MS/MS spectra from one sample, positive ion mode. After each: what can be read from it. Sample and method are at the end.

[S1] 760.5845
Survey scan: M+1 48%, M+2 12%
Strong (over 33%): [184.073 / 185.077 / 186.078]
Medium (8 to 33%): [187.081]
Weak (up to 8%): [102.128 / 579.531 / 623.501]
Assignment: Fragments are those of a phosphatidylcholine. Mass fits PC 34:1, C42H82NO8P, as [M+H]+. It comes off at 7.4 min. CE 23.
Peaks:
- m/z 184.073 C5H15NO4P+
- m/z 102.128 C6H16N+

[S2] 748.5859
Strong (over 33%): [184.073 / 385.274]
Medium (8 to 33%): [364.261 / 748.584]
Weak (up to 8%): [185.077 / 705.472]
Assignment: [M+H]+ of PC 33:0, C41H82NO8P. It comes off at 7.4 min. CE 23.
Peaks:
- m/z 748.584 C41H83NO8P+ precursor
- m/z 385.274 C25H37O3+
- m/z 364.261 C18H39NO4P+
- m/z 184.073 C5H15NO4P+

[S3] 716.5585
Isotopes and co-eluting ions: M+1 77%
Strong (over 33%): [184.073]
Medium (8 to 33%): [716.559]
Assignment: Ion C40H79NO7P+, likely [M+H]+ of C40H78NO7P; structure open. It comes off at 7.4 min. CE 23.
Peaks:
- m/z 716.559 C40H79NO7P+ precursor
- m/z 184.073 C5H15NO4P+

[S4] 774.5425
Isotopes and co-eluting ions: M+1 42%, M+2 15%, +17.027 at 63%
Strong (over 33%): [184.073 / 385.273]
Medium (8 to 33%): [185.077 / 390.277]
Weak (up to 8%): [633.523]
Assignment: Ion formula C45H77NO7P+; adduct and structure open. Class: Glycerophospholipids. It comes off at 7.4 min. CE 23.
Peaks:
- m/z 390.277 C20H41NO4P+
- m/z 385.273 C25H37O3+
- m/z 184.073 C5H15NO4P+

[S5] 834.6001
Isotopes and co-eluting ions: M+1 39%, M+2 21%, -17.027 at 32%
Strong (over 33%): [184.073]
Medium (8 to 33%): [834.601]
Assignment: Ion C48H85NO8P+, likely [M+H]+ of C48H84NO8P; structure open. It comes off at 7.5 min. CE 23.
Peaks:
- m/z 834.601 C48H85NO8P+ precursor
- m/z 184.073 C5H15NO4P+

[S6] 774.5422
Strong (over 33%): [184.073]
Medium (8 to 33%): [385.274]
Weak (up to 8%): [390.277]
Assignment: Ion formula C45H77NO7P+; adduct and structure open. It comes off at 7.5 min. CE 23.
Peaks:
- m/z 390.277 C20H41NO4P+
- m/z 385.274 C25H37O3+
- m/z 184.073 C5H15NO4P+

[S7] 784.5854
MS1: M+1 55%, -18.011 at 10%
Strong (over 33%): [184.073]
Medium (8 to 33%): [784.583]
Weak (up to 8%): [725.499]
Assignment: Ion C44H83NO8P+, likely [M+H]+ of C44H82NO8P; structure open. Class: Glycerophospholipids. It comes off at 7.6 min. CE 23.
Peaks:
- m/z 784.583 C44H83NO8P+ precursor
- m/z 184.073 C5H15NO4P+

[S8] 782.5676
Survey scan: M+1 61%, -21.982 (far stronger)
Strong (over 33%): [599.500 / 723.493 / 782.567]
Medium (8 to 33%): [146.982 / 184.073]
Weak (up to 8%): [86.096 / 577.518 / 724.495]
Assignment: [M+Na]+ of PC 34:1, C42H82NO8P. It comes off at 7.6 min. CE 23.
Peaks:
- m/z 782.567 C42H82NNaO8P+ precursor
- m/z 723.493 C39H73NaO8P+ (C3H9N lost)
- m/z 599.500 C37H68NaO4+
- m/z 577.518 C37H69O4+
- m/z 146.982 C2H5NaO4P+
- m/z 86.096 C5H12N+

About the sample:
Organism: Homo sapiens
Instrument: Thermo Orbitrap Exploris 240
Sample metadata: material: cultured fibroblast cells; strain: HFF-hTERT fibroblasts; treatment: HCMV infection (TB40/E-GFP); time: 24 hours post infection
Title: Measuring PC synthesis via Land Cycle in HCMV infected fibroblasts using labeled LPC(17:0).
